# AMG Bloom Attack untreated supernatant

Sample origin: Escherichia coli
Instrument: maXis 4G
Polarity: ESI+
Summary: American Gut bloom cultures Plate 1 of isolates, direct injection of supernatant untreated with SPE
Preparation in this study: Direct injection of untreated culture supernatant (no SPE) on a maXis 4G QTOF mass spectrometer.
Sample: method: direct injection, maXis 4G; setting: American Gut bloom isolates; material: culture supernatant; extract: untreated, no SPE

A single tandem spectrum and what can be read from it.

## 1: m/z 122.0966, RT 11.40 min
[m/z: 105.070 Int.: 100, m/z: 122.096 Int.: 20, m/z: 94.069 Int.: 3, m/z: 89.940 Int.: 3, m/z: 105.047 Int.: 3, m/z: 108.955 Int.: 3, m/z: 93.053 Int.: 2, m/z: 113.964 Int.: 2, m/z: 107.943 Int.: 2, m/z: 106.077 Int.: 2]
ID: Ion formula C8H12N+; adduct and structure open. (p = 1.00).
Assigned peaks: m/z 122.096 C8H12N+ precursor | m/z 105.070 C8H9+
